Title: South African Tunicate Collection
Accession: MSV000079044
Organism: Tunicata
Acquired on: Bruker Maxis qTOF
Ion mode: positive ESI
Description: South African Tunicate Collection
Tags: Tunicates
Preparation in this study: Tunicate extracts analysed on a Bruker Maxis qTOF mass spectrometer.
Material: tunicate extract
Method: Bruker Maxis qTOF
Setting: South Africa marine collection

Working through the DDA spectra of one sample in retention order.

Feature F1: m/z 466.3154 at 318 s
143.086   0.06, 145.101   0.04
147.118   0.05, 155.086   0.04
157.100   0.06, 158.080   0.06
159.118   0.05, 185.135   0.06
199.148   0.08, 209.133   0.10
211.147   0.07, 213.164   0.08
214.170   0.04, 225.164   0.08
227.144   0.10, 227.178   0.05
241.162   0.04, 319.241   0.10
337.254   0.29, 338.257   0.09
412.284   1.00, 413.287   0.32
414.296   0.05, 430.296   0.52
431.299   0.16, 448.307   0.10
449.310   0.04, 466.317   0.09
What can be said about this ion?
Putatively glycocholic acid (C26H43NO6, [M+H]+): CC(CCC(=O)NCC(=O)O)C1CCC2C3C(O)CC4CC(O)CCC4(C)C3CC(O)C12C.
Annotated peaks: 466.317 C26H44NO6+ (precursor); 448.307 C26H42NO5+ (H2O lost); 430.296 C26H40NO4+ (2 H2O lost); 412.284 C26H38NO3+ (3 H2O lost); 337.254 C24H33O+; 319.241 C24H31+; 227.144 C16H19O+; 225.164 C17H21+; 213.164 C16H21+; 209.133 C16H17+; 199.148 C15H19+; 159.118 C12H15+

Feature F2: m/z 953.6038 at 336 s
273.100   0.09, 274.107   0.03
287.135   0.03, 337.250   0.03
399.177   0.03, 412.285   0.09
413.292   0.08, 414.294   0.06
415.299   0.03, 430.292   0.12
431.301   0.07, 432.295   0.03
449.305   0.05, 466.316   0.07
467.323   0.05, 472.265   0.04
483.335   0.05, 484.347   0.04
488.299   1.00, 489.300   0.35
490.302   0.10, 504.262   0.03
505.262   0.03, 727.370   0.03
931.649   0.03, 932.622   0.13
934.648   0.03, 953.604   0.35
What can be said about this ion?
Composition C52H86N2NaO12+; not identified further.
Annotated peaks: 953.604 C52H86N2NaO12+ (precursor); 430.292 C24H41NNaO4+; 273.100 C16H14N2NaO+

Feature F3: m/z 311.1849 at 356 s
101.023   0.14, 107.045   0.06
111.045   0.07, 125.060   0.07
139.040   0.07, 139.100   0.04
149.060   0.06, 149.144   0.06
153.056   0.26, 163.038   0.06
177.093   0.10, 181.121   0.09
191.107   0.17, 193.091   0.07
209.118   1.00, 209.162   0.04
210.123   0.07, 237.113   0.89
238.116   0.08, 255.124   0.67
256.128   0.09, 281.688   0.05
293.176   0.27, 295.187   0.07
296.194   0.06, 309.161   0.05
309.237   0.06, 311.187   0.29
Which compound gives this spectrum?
Likely formula C17H26O5 ([M+H]+, ion C17H27O5+).
Annotated peaks: 311.187 C17H27O5+ (precursor); 293.176 C17H25O4+ (H2O lost); 255.124 C13H19O5+ (C4H8 lost); 237.113 C13H17O4+ (C4H10O lost); 209.118 C12H17O3+; 191.107 C12H15O2+; 163.038 C9H7O3+; 153.056 C8H9O3+; 149.060 C9H9O2+; 139.040 C7H7O3+; 125.060 C7H9O2+; 111.045 C6H7O2+; 101.023 C4H5O3+

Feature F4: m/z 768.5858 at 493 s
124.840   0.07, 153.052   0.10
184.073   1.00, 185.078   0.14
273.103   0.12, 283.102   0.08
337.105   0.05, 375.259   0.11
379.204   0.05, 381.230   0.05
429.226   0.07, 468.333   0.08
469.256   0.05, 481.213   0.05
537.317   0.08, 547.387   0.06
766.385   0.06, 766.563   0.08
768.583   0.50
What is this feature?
Lipid: PC O-36:4 (C44H82NO7P, [M+H]+).
Annotated peaks: 768.583 C44H83NO7P+ (precursor); 184.073 C5H15NO4P+

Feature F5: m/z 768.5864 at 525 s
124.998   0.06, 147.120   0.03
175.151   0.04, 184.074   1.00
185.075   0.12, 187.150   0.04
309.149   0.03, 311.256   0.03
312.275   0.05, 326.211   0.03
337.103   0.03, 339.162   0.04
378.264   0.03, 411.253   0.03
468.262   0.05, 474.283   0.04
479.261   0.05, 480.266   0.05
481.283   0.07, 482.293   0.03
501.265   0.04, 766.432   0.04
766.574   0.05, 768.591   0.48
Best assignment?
Lipid: PC O-36:4 (C44H82NO7P, [M+H]+).
Annotated peaks: 768.591 C44H83NO7P+ (precursor); 184.074 C5H15NO4P+

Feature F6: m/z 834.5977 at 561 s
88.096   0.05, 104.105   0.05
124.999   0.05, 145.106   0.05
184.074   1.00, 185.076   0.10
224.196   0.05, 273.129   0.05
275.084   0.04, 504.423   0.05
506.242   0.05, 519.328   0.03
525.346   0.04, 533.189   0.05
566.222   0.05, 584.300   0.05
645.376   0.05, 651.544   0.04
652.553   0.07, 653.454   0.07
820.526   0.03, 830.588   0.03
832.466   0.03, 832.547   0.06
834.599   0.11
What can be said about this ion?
PC 40:6, C48H84NO8P, [M+H]+; phosphatidylcholine by its class-specific fragments. Only the total of carbons and double bonds is known.
Annotated peaks: 834.599 C48H85NO8P+ (precursor); 653.454 C37H66O7P+; 273.129 C20H17O+; 184.074 C5H15NO4P+; 124.999 C2H6O4P+

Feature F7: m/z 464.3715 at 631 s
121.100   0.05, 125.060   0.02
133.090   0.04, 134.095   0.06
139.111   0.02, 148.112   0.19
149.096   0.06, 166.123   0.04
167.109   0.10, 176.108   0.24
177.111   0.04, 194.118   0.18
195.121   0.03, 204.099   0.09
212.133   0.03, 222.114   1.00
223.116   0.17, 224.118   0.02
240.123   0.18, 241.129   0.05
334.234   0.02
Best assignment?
Composition C28H50NO4+; not identified further.
Annotated peaks: 240.123 C12H18NO4+; 222.114 C12H16NO3+; 194.118 C11H16NO2+; 176.108 C11H14NO+; 166.123 C10H16NO+; 149.096 C10H13O+; 148.112 C10H14N+; 121.100 C9H13+

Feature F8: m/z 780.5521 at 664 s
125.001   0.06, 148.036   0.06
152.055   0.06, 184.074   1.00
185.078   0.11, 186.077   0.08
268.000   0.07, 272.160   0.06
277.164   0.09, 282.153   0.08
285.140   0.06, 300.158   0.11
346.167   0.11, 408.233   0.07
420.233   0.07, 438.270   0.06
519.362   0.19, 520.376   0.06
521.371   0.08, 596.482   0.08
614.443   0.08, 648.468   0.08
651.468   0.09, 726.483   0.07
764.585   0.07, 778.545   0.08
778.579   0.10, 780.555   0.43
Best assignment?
Fragments are those of a phosphatidylcholine. Mass fits PC 36:5, C44H78NO8P, as [M+H]+.
Annotated peaks: 780.555 C44H79NO8P+ (precursor); 520.376 C27H55NO6P+; 519.362 C31H52O4P+; 346.167 C19H24NO5+; 272.160 C10H27NO5P+; 268.000 C10H7NO6P+; 184.074 C5H15NO4P+; 152.055 C4H10NO5+; 125.001 C2H6O4P+

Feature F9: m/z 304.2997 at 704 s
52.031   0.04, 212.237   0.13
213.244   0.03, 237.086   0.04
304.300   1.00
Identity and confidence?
Composition C21H38N+; not identified further.
Annotated peaks: 304.300 C21H38N+ (precursor); 212.237 C14H30N+ (C7H8 lost)

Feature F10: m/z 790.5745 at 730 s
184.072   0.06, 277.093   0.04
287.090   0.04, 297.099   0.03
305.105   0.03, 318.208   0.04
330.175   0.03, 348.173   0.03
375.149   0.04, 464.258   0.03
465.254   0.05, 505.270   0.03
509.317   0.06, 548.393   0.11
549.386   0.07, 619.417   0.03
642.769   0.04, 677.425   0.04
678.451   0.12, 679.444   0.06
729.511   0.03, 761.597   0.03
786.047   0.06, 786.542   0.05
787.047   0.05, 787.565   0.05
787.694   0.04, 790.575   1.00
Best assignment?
ether phosphatidylcholine; PC O-38:7; C46H80NO7P; [M+H]+.
Annotated peaks: 790.575 C46H81NO7P+ (precursor); 678.451 C38H65NO7P+; 619.417 C36H60O6P+; 505.270 C28H42O6P+; 464.258 C25H39NO5P+; 318.208 C19H28NO3+

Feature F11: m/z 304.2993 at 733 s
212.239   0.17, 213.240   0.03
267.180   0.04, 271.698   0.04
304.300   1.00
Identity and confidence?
Composition C21H38N+; not identified further.
Annotated peaks: 304.300 C21H38N+ (precursor); 212.239 C14H30N+ (C7H8 lost)

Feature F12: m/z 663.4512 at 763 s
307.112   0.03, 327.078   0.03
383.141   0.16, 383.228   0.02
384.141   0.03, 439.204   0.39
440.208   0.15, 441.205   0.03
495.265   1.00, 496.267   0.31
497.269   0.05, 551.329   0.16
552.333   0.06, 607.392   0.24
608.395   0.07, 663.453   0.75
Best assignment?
Level 2: Tris(2,4-di-tert-butylphenyl)phosphate | C42H63O4P | [M+H]+ | CC(C)(C)c1ccc(OP(=O)(Oc2ccc(C(C)(C)C)cc2C(C)(C)C)Oc2ccc(C(C)(C)C)cc2C(C)(C)C)c(C(C)(C)C)c1.
Annotated peaks: 663.453 C42H64O4P+ (precursor); 607.392 C38H56O4P+ (C4H8 lost); 551.329 C34H48O4P+; 495.265 C30H40O4P+; 439.204 C26H32O4P+; 383.141 C22H24O4P+; 327.078 C18H16O4P+

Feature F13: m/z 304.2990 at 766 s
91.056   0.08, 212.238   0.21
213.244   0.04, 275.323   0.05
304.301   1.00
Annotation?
[M]+ of C21H38N: Benzododecinium, CCCCCCCCCCCC[N+](C)(C)Cc1ccccc1, or an isomer much like it. Likely class: Benzene and substituted derivatives.
Annotated peaks: 304.301 C21H38N+ (precursor); 212.238 C14H30N+ (C7H8 lost)
Ranked candidates for C21H38N [M]+: Benzododecinium, CCCCCCCCCCCC[N+](C)(C)Cc1ccccc1, p=96%; none of these, p=4%
